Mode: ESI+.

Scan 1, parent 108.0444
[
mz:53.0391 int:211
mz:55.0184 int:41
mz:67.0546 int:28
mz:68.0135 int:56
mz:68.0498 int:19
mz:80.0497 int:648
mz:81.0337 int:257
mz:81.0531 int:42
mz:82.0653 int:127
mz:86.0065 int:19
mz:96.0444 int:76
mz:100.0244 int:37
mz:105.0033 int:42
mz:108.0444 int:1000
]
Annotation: Composition C6H6NO+; not identified further. Estimated probability 0.99. Observed at 107 s.
Assigned peaks: 53.0391 = C4H5+ loss of C2HNO | 55.0184 = C3H3O+ loss of C3H3N | 68.0135 = C3H2NO+ loss of C3H4 | 80.0497 = C5H6N+ loss of CO | 81.0337 = C5H5O+ loss of HCN | 108.0444 = C6H6NO+ (precursor)
Chance of each structure: 9% 3-amino-4-hydroxycyclohexa-2,5-dien-1-one, NC1=CC(=O)C=CC1O as [M+H-H2O]+ | 5% Pyridine-3-carbaldehyde, O=Cc1cccnc1 as [M+H]+ | 86% other

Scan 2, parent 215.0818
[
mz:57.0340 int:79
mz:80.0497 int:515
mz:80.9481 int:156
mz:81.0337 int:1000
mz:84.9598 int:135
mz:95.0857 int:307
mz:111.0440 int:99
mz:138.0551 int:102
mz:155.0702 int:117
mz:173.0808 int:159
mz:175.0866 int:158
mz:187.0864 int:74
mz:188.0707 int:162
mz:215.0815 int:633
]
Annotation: Composition C12H11N2O2+; not identified further. Estimated probability 0.98. Observed at 108 s.
Assigned peaks: 57.0340 = C3H5O+ loss of C9H6N2O | 80.0497 = C5H6N+ loss of C7H5NO2 | 81.0337 = C5H5O+ loss of C7H6N2O | 111.0440 = C6H7O2+ loss of C6H4N2 | 138.0551 = C7H8NO2+ loss of C5H3N | 187.0864 = C11H11N2O+ loss of CO | 188.0707 = C11H10NO2+ loss of HCN | 215.0815 = C12H11N2O2+ (precursor)

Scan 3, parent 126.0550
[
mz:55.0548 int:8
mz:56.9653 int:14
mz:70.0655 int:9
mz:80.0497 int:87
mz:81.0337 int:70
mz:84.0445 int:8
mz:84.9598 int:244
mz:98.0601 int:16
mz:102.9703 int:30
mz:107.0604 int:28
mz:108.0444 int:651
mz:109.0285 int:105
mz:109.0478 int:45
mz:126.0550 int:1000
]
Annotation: Likely formula C6H7NO2 ([M+H]+, ion C6H8NO2+). Estimated probability 0.96. Observed at 108 s.
Assigned peaks: 80.0497 = C5H6N+ loss of CH2O2 | 81.0337 = C5H5O+ loss of CH3NO | 108.0444 = C6H6NO+ loss of H2O | 109.0285 = C6H5O2+ loss of NH3 | 126.0550 = C6H8NO2+ (precursor)
Chance of each structure for C6H7NO2 [M+H]+: 6% 4-aminobenzene-1,3-diol, Nc1ccc(O)cc1O | 6% 4-Aminocatechol, Nc1ccc(O)c(O)c1 | 6% 3-aminobenzene-1,2-diol, Nc1cccc(O)c1O | 5% 2-aminobenzene-1,3-diol, Nc1c(O)cccc1O | 4% aminohydroquinone, Nc1cc(O)ccc1O | 73% other

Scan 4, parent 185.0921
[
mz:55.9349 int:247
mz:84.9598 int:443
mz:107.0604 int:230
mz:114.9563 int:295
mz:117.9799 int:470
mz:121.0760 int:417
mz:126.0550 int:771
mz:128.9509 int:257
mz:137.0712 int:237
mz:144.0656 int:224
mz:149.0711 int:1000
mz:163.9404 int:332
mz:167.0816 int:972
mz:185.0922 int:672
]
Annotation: Composition C8H13N2O3+; not identified further. Estimated probability 0.97. Observed at 110 s.
Assigned peaks: 107.0604 = C6H7N2+ loss of C2H6O3 | 121.0760 = C7H9N2+ loss of CH2O2 + H2O | 126.0550 = C6H8NO2+ loss of C2H5NO | 137.0712 = C7H9N2O+ loss of CH4O2 | 144.0656 = C6H10NO3+ loss of C2H3N | 149.0711 = C8H9N2O+ loss of 2 H2O | 167.0816 = C8H11N2O2+ loss of H2O | 185.0922 = C8H13N2O3+ (precursor)
Chance of each structure for C8H12N2O3 [M+H]+: 22% 4-pyrazin-2-ylbutane-1,2,3-triol, OCC(O)C(O)Cc1cnccn1 | 6% 3-[3-(hydroxymethyl)pyrazin-2-yl]propane-1,2-diol, OCc1nccnc1CC(O)CO | 72% other

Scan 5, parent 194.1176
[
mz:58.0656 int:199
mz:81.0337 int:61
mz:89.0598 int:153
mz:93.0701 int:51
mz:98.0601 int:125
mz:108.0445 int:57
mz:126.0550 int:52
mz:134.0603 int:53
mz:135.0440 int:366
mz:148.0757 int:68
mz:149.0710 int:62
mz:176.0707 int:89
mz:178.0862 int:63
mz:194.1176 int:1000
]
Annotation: Composition C11H16NO2+; not identified further. Estimated probability 0.99. Observed at 110 s.
Assigned peaks: 58.0656 = C3H8N+ loss of C8H8O2 | 81.0337 = C5H5O+ loss of C6H11NO | 93.0701 = C7H9+ loss of C4H7NO2 | 98.0601 = C5H8NO+ loss of C6H8O | 108.0445 = C6H6NO+ loss of C5H10O | 126.0550 = C6H8NO2+ loss of C5H8 | 134.0603 = C8H8NO+ loss of C3H8O | 135.0440 = C8H7O2+ loss of C3H9N | 148.0757 = C9H10NO+ loss of C2H6O | 178.0862 = C10H12NO2+ loss of CH4 | 194.1176 = C11H16NO2+ (precursor)
Chance of each structure: 21% (3-carboxyphenyl)methyl-trimethylazanium, C[N+](C)(C)Cc1cccc(C(=O)O)c1 as [M]+ | 15% (4-carboxyphenyl)methyl-trimethylazanium, C[N+](C)(C)Cc1ccc(C(=O)O)cc1 as [M]+ | 8% 1,3-Benzodioxolylbutanamine, CCC(N)Cc1ccc2c(c1)OCO2 as [M+H]+ | 3% C[N+](C)(C)Cc1ccc2c(c1)OCO2 as [M]+ (in silico) | 53% other

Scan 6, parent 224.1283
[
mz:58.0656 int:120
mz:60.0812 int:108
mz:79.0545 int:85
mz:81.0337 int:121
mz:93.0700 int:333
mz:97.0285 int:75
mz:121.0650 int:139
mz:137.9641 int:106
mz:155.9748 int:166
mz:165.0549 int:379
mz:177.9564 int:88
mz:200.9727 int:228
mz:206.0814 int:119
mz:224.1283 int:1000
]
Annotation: Composition C12H18NO3+; not identified further. Estimated probability 1.00. Observed at 111 s.
Assigned peaks: 58.0656 = C3H8N+ loss of C9H10O3 | 60.0812 = C3H10N+ loss of C9H8O3 | 79.0545 = C6H7+ loss of C6H11NO3 | 81.0337 = C5H5O+ loss of C7H13NO2 | 93.0700 = C7H9+ loss of C5H9NO3 | 97.0285 = C5H5O2+ loss of C7H13NO | 121.0650 = C8H9O+ loss of C4H9NO2 | 165.0549 = C9H9O3+ loss of C3H9N | 224.1283 = C12H18NO3+ (precursor)

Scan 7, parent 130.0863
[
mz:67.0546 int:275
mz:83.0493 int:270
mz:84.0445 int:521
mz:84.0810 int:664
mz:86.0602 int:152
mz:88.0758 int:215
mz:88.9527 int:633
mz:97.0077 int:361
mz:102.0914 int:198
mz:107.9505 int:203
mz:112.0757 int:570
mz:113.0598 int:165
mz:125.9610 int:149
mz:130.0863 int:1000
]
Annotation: Composition C6H12NO2+; not identified further. Estimated probability 1.00. Observed at 113 s.
Assigned peaks: 67.0546 = C5H7+ loss of CH5NO2 | 83.0493 = C5H7O+ loss of CH5NO | 84.0445 = C4H6NO+ loss of C2H6O | 84.0810 = C5H10N+ loss of CH2O2 | 86.0602 = C4H8NO+ loss of C2H4O | 88.0758 = C4H10NO+ loss of C2H2O | 102.0914 = C5H12NO+ loss of CO | 112.0757 = C6H10NO+ loss of H2O | 113.0598 = C6H9O2+ loss of NH3 | 130.0863 = C6H12NO2+ (precursor)
Chance of each structure: 30% Afegostat, OCC1CNCC(O)C1O as [M+H-H2O]+ | 16% Nipecotic acid, O=C(O)C1CCCNC1 as [M+H]+ | 7% 2-aminocyclopentanecarboxylic acid, NC1CCCC1C(=O)O as [M+H]+ | 4% Isonipecotic acid, O=C(O)C1CCNCC1 as [M+H]+ | 43% other

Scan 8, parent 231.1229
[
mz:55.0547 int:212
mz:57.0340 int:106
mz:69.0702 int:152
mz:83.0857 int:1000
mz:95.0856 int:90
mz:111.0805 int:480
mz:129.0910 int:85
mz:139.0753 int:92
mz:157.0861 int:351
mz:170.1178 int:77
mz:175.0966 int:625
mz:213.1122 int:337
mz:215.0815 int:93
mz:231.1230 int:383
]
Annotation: Composition C11H19O5+; not identified further. Estimated probability 1.00. Observed at 115 s.
Assigned peaks: 55.0547 = C4H7+ loss of C7H12O5 | 57.0340 = C3H5O+ loss of C8H14O4 | 69.0702 = C5H9+ loss of C6H10O5 | 83.0857 = C6H11+ loss of C5H8O5 | 95.0856 = C7H11+ loss of C4H8O5 | 111.0805 = C7H11O+ loss of C4H8O4 | 129.0910 = C7H13O2+ loss of C4H6O3 | 139.0753 = C8H11O2+ loss of C3H8O3 | 157.0861 = C8H13O3+ loss of C3H6O2 | 175.0966 = C8H15O4+ loss of C3H4O | 213.1122 = C11H17O4+ loss of H2O | 231.1230 = C11H19O5+ (precursor)

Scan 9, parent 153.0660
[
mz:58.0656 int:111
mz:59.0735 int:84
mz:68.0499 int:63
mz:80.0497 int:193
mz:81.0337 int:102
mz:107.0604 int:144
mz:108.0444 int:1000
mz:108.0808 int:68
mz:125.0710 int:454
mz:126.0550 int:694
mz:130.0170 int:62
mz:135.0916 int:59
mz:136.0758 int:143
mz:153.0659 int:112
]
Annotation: Composition C7H9N2O2+; not identified further. Estimated probability 1.00. Observed at 115 s.
Assigned peaks: 68.0499 = C4H6N+ loss of C3H3NO2 | 80.0497 = C5H6N+ loss of C2H3NO2 | 81.0337 = C5H5O+ loss of C2H4N2O | 107.0604 = C6H7N2+ loss of CH2O2 | 108.0444 = C6H6NO+ loss of CH3NO | 125.0710 = C6H9N2O+ loss of CO | 126.0550 = C6H8NO2+ loss of HCN | 153.0659 = C7H9N2O2+ (precursor)

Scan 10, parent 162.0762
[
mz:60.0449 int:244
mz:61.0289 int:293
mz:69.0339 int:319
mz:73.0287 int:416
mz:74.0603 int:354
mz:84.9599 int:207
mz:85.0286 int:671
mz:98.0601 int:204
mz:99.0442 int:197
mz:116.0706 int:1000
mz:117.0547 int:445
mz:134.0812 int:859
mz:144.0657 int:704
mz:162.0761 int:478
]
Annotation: Composition C6H12NO4+; not identified further. Estimated probability 1.00. Observed at 116 s.
Assigned peaks: 60.0449 = C2H6NO+ loss of C4H6O3 | 61.0289 = C2H5O2+ loss of C4H7NO2 | 69.0339 = C4H5O+ loss of C2H7NO3 | 73.0287 = C3H5O2+ loss of C3H7NO2 | 74.0603 = C3H8NO+ loss of C3H4O3 | 85.0286 = C4H5O2+ loss of C2H7NO2 | 98.0601 = C5H8NO+ loss of CH2O2 + H2O | 99.0442 = C5H7O2+ loss of CH5NO2 | 116.0706 = C5H10NO2+ loss of CH2O2 | 117.0547 = C5H9O3+ loss of CH3NO | 134.0812 = C5H12NO3+ loss of CO | 144.0657 = C6H10NO3+ loss of H2O | 162.0761 = C6H12NO4+ (precursor)

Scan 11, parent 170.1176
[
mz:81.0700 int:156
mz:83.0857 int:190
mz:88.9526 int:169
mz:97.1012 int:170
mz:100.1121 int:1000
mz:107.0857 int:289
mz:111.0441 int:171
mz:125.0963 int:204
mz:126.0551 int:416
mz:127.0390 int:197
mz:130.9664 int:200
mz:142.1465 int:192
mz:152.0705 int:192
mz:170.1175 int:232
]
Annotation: Composition C9H16NO2+; not identified further. Estimated probability 1.00. Observed at 116 s.
Assigned peaks: 81.0700 = C6H9+ loss of C3H7NO2 | 83.0857 = C6H11+ loss of C3H5NO2 | 97.1012 = C7H13+ loss of C2H3NO2 | 100.1121 = C6H14N+ loss of C3H2O2 | 107.0857 = C8H11+ loss of CH5NO2 | 111.0441 = C6H7O2+ loss of C3H9N | 125.0963 = C8H13O+ loss of CH3NO | 126.0551 = C6H8NO2+ loss of C3H8 | 170.1175 = C9H16NO2+ (precursor)

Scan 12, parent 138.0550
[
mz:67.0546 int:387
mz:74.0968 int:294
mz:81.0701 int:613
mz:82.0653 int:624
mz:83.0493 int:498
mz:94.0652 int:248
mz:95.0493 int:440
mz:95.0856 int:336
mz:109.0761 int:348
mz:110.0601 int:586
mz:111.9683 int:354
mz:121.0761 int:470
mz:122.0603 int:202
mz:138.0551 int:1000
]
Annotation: Composition C7H8NO2+; not identified further. Estimated probability 0.99. Observed at 117 s.
Assigned peaks: 67.0546 = C5H7+ loss of C2HNO2 | 82.0653 = C5H8N+ loss of C2O2 | 83.0493 = C5H7O+ loss of C2HNO | 94.0652 = C6H8N+ loss of CO2 | 95.0493 = C6H7O+ loss of HNCO | 110.0601 = C6H8NO+ loss of CO | 138.0551 = C7H8NO2+ (precursor)

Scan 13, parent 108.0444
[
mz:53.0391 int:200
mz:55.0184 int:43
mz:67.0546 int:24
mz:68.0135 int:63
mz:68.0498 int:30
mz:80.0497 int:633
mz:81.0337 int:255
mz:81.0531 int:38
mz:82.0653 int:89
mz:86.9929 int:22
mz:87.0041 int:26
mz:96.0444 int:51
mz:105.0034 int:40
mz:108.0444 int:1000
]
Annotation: Composition C6H6NO+; not identified further. Estimated probability 0.99. Observed at 118 s.
Assigned peaks: 53.0391 = C4H5+ loss of C2HNO | 55.0184 = C3H3O+ loss of C3H3N | 68.0135 = C3H2NO+ loss of C3H4 | 80.0497 = C5H6N+ loss of CO | 81.0337 = C5H5O+ loss of HCN | 108.0444 = C6H6NO+ (precursor)
Chance of each structure: 9% 3-amino-4-hydroxycyclohexa-2,5-dien-1-one, NC1=CC(=O)C=CC1O as [M+H-H2O]+ | 5% Pyridine-3-carbaldehyde, O=Cc1cccnc1 as [M+H]+ | 86% other

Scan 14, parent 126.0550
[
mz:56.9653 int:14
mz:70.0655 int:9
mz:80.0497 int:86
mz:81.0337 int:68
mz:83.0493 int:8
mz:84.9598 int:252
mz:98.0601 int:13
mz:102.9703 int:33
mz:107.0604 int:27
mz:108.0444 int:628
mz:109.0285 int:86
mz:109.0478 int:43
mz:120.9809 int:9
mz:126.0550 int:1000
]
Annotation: Likely formula C6H7NO2 ([M+H]+, ion C6H8NO2+). Likely class: Phenols. Estimated probability 0.96. Observed at 118 s.
Assigned peaks: 80.0497 = C5H6N+ loss of CH2O2 | 81.0337 = C5H5O+ loss of CH3NO | 108.0444 = C6H6NO+ loss of H2O | 109.0285 = C6H5O2+ loss of NH3 | 126.0550 = C6H8NO2+ (precursor)
Chance of each structure for C6H7NO2 [M+H]+: 6% 4-aminobenzene-1,3-diol, Nc1ccc(O)cc1O | 6% 4-Aminocatechol, Nc1ccc(O)c(O)c1 | 6% 3-aminobenzene-1,2-diol, Nc1cccc(O)c1O | 5% 2-aminobenzene-1,3-diol, Nc1c(O)cccc1O | 4% aminohydroquinone, Nc1cc(O)ccc1O | 73% other

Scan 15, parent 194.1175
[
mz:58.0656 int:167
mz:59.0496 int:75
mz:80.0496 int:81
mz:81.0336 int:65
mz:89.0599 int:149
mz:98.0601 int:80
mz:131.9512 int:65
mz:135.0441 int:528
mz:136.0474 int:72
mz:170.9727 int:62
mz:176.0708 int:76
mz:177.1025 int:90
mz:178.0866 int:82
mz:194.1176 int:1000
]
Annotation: Composition C11H16NO2+; not identified further. Estimated probability 0.99. Observed at 121 s.
Assigned peaks: 58.0656 = C3H8N+ loss of C8H8O2 | 59.0496 = C3H7O+ loss of C8H9NO | 80.0496 = C5H6N+ loss of C6H10O2 | 81.0336 = C5H5O+ loss of C6H11NO | 98.0601 = C5H8NO+ loss of C6H8O | 135.0441 = C8H7O2+ loss of C3H9N | 178.0866 = C10H12NO2+ loss of CH4 | 194.1176 = C11H16NO2+ (precursor)
Chance of each structure: 22% (3-carboxyphenyl)methyl-trimethylazanium, C[N+](C)(C)Cc1cccc(C(=O)O)c1 as [M]+ | 15% (4-carboxyphenyl)methyl-trimethylazanium, C[N+](C)(C)Cc1ccc(C(=O)O)cc1 as [M]+ | 8% 1,3-Benzodioxolylbutanamine, CCC(N)Cc1ccc2c(c1)OCO2 as [M+H]+ | 3% C[N+](C)(C)Cc1ccc2c(c1)OCO2 as [M]+ (in silico) | 52% other

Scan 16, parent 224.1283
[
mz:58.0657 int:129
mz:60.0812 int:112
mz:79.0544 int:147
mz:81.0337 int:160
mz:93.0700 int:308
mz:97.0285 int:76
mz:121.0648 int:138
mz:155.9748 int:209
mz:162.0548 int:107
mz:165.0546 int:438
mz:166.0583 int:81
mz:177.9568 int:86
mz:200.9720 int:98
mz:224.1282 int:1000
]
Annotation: Composition C12H18NO3+; not identified further. Estimated probability 0.93. Observed at 121 s.
Assigned peaks: 58.0657 = C3H8N+ loss of C9H10O3 | 60.0812 = C3H10N+ loss of C9H8O3 | 79.0544 = C6H7+ loss of C6H11NO3 | 81.0337 = C5H5O+ loss of C7H13NO2 | 93.0700 = C7H9+ loss of C5H9NO3 | 97.0285 = C5H5O2+ loss of C7H13NO | 121.0648 = C8H9O+ loss of C4H9NO2 | 162.0548 = C9H8NO2+ loss of C3H10O | 165.0546 = C9H9O3+ loss of C3H9N | 224.1282 = C12H18NO3+ (precursor)

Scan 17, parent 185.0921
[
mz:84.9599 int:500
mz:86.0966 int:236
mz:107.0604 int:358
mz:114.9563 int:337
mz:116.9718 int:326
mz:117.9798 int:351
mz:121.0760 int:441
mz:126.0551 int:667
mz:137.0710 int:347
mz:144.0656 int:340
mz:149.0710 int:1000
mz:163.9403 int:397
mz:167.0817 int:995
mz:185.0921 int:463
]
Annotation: Composition C8H13N2O3+; not identified further. Estimated probability 0.97. Observed at 123 s.
Assigned peaks: 86.0966 = C5H12N+ loss of C3HNO3 | 107.0604 = C6H7N2+ loss of C2H6O3 | 121.0760 = C7H9N2+ loss of CH2O2 + H2O | 126.0551 = C6H8NO2+ loss of C2H5NO | 137.0710 = C7H9N2O+ loss of CH4O2 | 144.0656 = C6H10NO3+ loss of C2H3N | 149.0710 = C8H9N2O+ loss of 2 H2O | 167.0817 = C8H11N2O2+ loss of H2O | 185.0921 = C8H13N2O3+ (precursor)

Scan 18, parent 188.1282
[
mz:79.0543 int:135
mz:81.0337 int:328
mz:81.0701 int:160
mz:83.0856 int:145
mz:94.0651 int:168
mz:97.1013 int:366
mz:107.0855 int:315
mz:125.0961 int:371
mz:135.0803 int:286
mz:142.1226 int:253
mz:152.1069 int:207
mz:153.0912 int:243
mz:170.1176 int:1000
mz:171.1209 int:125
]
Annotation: Composition C9H18NO3+; not identified further. Estimated probability 0.98. Observed at 125 s.
Assigned peaks: 79.0543 = C6H7+ loss of C3H11NO3 | 81.0337 = C5H5O+ loss of C4H13NO2 | 81.0701 = C6H9+ loss of C3H9NO3 | 83.0856 = C6H11+ loss of C3H7NO3 | 94.0651 = C6H8N+ loss of C3H10O3 | 97.1013 = C7H13+ loss of C2H5NO3 | 107.0855 = C8H11+ loss of CH7NO3 | 125.0961 = C8H13O+ loss of CH5NO2 | 135.0803 = C9H11O+ loss of 2 H2O + NH3 | 142.1226 = C8H16NO+ loss of CH2O2 | 152.1069 = C9H14NO+ loss of 2 H2O | 153.0912 = C9H13O2+ loss of H2O + NH3 | 170.1176 = C9H16NO2+ loss of H2O

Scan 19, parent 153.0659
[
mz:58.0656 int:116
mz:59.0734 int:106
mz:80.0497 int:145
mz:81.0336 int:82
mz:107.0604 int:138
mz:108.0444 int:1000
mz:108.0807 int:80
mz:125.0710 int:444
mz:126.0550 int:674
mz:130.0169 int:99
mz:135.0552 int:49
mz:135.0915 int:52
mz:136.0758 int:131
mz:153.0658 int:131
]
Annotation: Likely formula C7H8N2O2 ([M+H]+, ion C7H9N2O2+). Estimated probability 0.85. Observed at 126 s.
Assigned peaks: 80.0497 = C5H6N+ loss of C2H3NO2 | 81.0336 = C5H5O+ loss of C2H4N2O | 107.0604 = C6H7N2+ loss of CH2O2 | 108.0444 = C6H6NO+ loss of CH3NO | 125.0710 = C6H9N2O+ loss of CO | 126.0550 = C6H8NO2+ loss of HCN | 135.0552 = C7H7N2O+ loss of H2O | 153.0658 = C7H9N2O2+ (precursor)

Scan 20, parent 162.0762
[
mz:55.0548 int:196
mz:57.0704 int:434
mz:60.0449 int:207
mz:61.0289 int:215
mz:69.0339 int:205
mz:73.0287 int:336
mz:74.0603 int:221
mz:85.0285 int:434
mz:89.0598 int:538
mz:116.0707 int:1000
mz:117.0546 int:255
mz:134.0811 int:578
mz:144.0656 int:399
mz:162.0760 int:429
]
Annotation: Composition C6H12NO4+; not identified further. Estimated probability 1.00. Observed at 127 s.
Assigned peaks: 55.0548 = C4H7+ loss of C2H5NO4 | 57.0704 = C4H9+ loss of C2H3NO4 | 60.0449 = C2H6NO+ loss of C4H6O3 | 61.0289 = C2H5O2+ loss of C4H7NO2 | 69.0339 = C4H5O+ loss of C2H7NO3 | 73.0287 = C3H5O2+ loss of C3H7NO2 | 74.0603 = C3H8NO+ loss of C3H4O3 | 85.0285 = C4H5O2+ loss of C2H7NO2 | 89.0598 = C4H9O2+ loss of C2H3NO2 | 116.0707 = C5H10NO2+ loss of CH2O2 | 117.0546 = C5H9O3+ loss of CH3NO | 134.0811 = C5H12NO3+ loss of CO | 144.0656 = C6H10NO3+ loss of H2O | 162.0760 = C6H12NO4+ (precursor)

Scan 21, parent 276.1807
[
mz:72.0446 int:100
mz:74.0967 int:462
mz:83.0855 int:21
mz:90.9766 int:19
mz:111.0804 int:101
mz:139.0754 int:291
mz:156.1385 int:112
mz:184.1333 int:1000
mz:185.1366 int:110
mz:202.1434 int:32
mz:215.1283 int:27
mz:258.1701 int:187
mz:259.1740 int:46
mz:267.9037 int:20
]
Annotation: Likely formula C13H25NO5 ([M+H]+, ion C13H26NO5+). Estimated probability 0.96. Observed at 128 s.
Assigned peaks: 72.0446 = C3H6NO+ | 74.0967 = C4H12N+ | 111.0804 = C7H11O+ loss of C6H15NO4 | 139.0754 = C8H11O2+ loss of C5H15NO3 | 156.1385 = C9H18NO+ loss of C4H8O4 | 184.1333 = C10H18NO2+ loss of C3H8O3 | 258.1701 = C13H24NO4+ loss of H2O
Chance of each structure for C13H25NO5 [M+H]+: 19% CN(C)C(=O)CCCCCCC(=O)OCC(O)CO (in silico) | 81% other

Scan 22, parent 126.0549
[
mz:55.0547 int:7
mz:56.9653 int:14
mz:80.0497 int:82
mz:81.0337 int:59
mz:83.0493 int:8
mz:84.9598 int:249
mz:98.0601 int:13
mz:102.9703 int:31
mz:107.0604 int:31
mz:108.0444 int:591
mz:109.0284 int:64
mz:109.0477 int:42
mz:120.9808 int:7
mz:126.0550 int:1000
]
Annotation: Likely formula C6H7NO2 ([M+H]+, ion C6H8NO2+). Likely class: Phenols. Estimated probability 0.96. Observed at 129 s.
Assigned peaks: 80.0497 = C5H6N+ loss of CH2O2 | 81.0337 = C5H5O+ loss of CH3NO | 108.0444 = C6H6NO+ loss of H2O | 109.0284 = C6H5O2+ loss of NH3 | 126.0550 = C6H8NO2+ (precursor)
Chance of each structure for C6H7NO2 [M+H]+: 6% 4-aminobenzene-1,3-diol, Nc1ccc(O)cc1O | 6% 4-Aminocatechol, Nc1ccc(O)c(O)c1 | 6% 3-aminobenzene-1,2-diol, Nc1cccc(O)c1O | 5% 2-aminobenzene-1,3-diol, Nc1c(O)cccc1O | 4% aminohydroquinone, Nc1cc(O)ccc1O | 73% other

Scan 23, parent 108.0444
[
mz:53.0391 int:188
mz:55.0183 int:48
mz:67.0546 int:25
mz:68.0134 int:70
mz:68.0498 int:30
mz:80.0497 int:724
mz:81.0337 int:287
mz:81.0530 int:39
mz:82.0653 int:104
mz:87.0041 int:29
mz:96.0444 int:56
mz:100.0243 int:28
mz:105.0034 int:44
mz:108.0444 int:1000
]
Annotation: Composition C6H6NO+; not identified further. Estimated probability 0.99. Observed at 130 s.
Assigned peaks: 53.0391 = C4H5+ loss of C2HNO | 55.0183 = C3H3O+ loss of C3H3N | 68.0134 = C3H2NO+ loss of C3H4 | 80.0497 = C5H6N+ loss of CO | 81.0337 = C5H5O+ loss of HCN | 108.0444 = C6H6NO+ (precursor)
Chance of each structure: 9% 3-amino-4-hydroxycyclohexa-2,5-dien-1-one, NC1=CC(=O)C=CC1O as [M+H-H2O]+ | 5% Pyridine-3-carbaldehyde, O=Cc1cccnc1 as [M+H]+ | 86% other

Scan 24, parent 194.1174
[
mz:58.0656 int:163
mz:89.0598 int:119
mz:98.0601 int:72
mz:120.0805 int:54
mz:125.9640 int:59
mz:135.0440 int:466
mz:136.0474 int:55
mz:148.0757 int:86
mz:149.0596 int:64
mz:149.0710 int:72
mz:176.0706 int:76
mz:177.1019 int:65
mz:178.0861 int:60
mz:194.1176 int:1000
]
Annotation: Composition C11H16NO2+; not identified further. Estimated probability 0.99. Observed at 131 s.
Assigned peaks: 58.0656 = C3H8N+ loss of C8H8O2 | 98.0601 = C5H8NO+ loss of C6H8O | 120.0805 = C8H10N+ loss of C3H6O2 | 135.0440 = C8H7O2+ loss of C3H9N | 148.0757 = C9H10NO+ loss of C2H6O | 149.0596 = C9H9O2+ loss of C2H7N | 178.0861 = C10H12NO2+ loss of CH4 | 194.1176 = C11H16NO2+ (precursor)
Chance of each structure: 21% (3-carboxyphenyl)methyl-trimethylazanium, C[N+](C)(C)Cc1cccc(C(=O)O)c1 as [M]+ | 15% (4-carboxyphenyl)methyl-trimethylazanium, C[N+](C)(C)Cc1ccc(C(=O)O)cc1 as [M]+ | 8% 1,3-Benzodioxolylbutanamine, CCC(N)Cc1ccc2c(c1)OCO2 as [M+H]+ | 3% C[N+](C)(C)Cc1ccc2c(c1)OCO2 as [M]+ (in silico) | 53% other

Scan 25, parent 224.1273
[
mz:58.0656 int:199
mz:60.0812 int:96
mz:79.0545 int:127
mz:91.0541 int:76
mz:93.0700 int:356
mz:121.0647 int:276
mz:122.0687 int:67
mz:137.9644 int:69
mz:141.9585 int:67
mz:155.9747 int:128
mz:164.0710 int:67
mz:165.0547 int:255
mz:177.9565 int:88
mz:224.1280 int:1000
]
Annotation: Composition C12H18NO3+; not identified further. Estimated probability 1.00. Observed at 132 s.
Assigned peaks: 58.0656 = C3H8N+ loss of C9H10O3 | 60.0812 = C3H10N+ loss of C9H8O3 | 79.0545 = C6H7+ loss of C6H11NO3 | 91.0541 = C7H7+ loss of C5H11NO3 | 93.0700 = C7H9+ loss of C5H9NO3 | 121.0647 = C8H9O+ loss of C4H9NO2 | 164.0710 = C9H10NO2+ loss of C3H8O | 165.0547 = C9H9O3+ loss of C3H9N | 224.1280 = C12H18NO3+ (precursor)

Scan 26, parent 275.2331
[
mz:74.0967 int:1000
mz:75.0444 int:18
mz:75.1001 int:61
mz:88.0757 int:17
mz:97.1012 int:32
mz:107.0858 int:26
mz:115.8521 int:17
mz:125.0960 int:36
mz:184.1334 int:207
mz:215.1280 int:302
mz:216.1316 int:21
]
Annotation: Unknown. Observed at 135 s.

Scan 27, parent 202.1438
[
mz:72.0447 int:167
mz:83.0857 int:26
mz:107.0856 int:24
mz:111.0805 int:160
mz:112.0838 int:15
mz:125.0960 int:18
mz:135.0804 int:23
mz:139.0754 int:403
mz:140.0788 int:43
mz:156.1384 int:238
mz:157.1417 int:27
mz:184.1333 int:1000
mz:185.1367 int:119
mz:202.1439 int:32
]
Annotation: Likely formula C10H19NO3 ([M+H]+, ion C10H20NO3+). Estimated probability 0.89. Observed at 137 s.
Assigned peaks: 72.0447 = C3H6NO+ loss of C7H14O2 | 111.0805 = C7H11O+ loss of C3H9NO2 | 139.0754 = C8H11O2+ loss of C2H9NO | 156.1384 = C9H18NO+ loss of CH2O2 | 184.1333 = C10H18NO2+ loss of H2O | 202.1439 = C10H20NO3+ (precursor)
Chance of each structure for C10H19NO3 [M+H]+: 19% 8-(dimethylamino)-8-oxooctanoic acid, CN(C)C(=O)CCCCCCC(=O)O (in silico) | 81% other

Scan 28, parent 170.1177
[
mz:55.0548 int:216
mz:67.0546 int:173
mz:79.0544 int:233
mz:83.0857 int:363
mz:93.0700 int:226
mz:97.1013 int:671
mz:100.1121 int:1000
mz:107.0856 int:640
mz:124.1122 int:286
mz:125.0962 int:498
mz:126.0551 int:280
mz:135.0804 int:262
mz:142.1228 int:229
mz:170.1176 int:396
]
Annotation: Composition C9H16NO2+; not identified further. Estimated probability 1.00. Observed at 138 s.
Assigned peaks: 55.0548 = C4H7+ loss of C5H9NO2 | 67.0546 = C5H7+ loss of C4H9NO2 | 79.0544 = C6H7+ loss of C3H9NO2 | 83.0857 = C6H11+ loss of C3H5NO2 | 93.0700 = C7H9+ loss of C2H7NO2 | 97.1013 = C7H13+ loss of C2H3NO2 | 100.1121 = C6H14N+ loss of C3H2O2 | 107.0856 = C8H11+ loss of CH5NO2 | 124.1122 = C8H14N+ loss of CH2O2 | 125.0962 = C8H13O+ loss of CH3NO | 126.0551 = C6H8NO2+ loss of C3H8 | 135.0804 = C9H11O+ loss of H2O + NH3 | 142.1228 = C8H16NO+ loss of CO | 170.1176 = C9H16NO2+ (precursor)

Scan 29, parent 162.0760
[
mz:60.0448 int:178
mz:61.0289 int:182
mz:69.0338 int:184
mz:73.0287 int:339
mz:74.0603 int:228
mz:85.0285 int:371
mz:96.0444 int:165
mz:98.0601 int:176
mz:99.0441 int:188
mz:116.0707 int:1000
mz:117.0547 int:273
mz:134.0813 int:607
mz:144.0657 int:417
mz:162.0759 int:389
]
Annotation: Composition C6H12NO4+; not identified further. Estimated probability 1.00. Observed at 138 s.
Assigned peaks: 60.0448 = C2H6NO+ loss of C4H6O3 | 61.0289 = C2H5O2+ loss of C4H7NO2 | 69.0338 = C4H5O+ loss of C2H7NO3 | 73.0287 = C3H5O2+ loss of C3H7NO2 | 74.0603 = C3H8NO+ loss of C3H4O3 | 85.0285 = C4H5O2+ loss of C2H7NO2 | 96.0444 = C5H6NO+ loss of CH6O3 | 98.0601 = C5H8NO+ loss of CH2O2 + H2O | 99.0441 = C5H7O2+ loss of CH5NO2 | 116.0707 = C5H10NO2+ loss of CH2O2 | 117.0547 = C5H9O3+ loss of CH3NO | 134.0813 = C5H12NO3+ loss of CO | 144.0657 = C6H10NO3+ loss of H2O | 162.0759 = C6H12NO4+ (precursor)

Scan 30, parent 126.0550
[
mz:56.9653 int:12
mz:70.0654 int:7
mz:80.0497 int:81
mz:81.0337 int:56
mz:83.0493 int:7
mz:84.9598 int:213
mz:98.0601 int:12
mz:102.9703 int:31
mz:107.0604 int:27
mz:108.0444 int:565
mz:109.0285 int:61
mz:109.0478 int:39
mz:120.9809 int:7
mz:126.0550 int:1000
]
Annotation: Likely formula C6H7NO2 ([M+H]+, ion C6H8NO2+). Likely class: Phenols. Estimated probability 0.96. Observed at 140 s.
Assigned peaks: 80.0497 = C5H6N+ loss of CH2O2 | 81.0337 = C5H5O+ loss of CH3NO | 108.0444 = C6H6NO+ loss of H2O | 109.0285 = C6H5O2+ loss of NH3 | 126.0550 = C6H8NO2+ (precursor)
Chance of each structure for C6H7NO2 [M+H]+: 6% 4-aminobenzene-1,3-diol, Nc1ccc(O)cc1O | 6% 4-Aminocatechol, Nc1ccc(O)c(O)c1 | 6% 3-aminobenzene-1,2-diol, Nc1cccc(O)c1O | 5% 2-aminobenzene-1,3-diol, Nc1c(O)cccc1O | 4% aminohydroquinone, Nc1cc(O)ccc1O | 73% other

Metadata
Sample origin: Homo sapiens
MS platform: Q Exactive
Material: human milk
Repository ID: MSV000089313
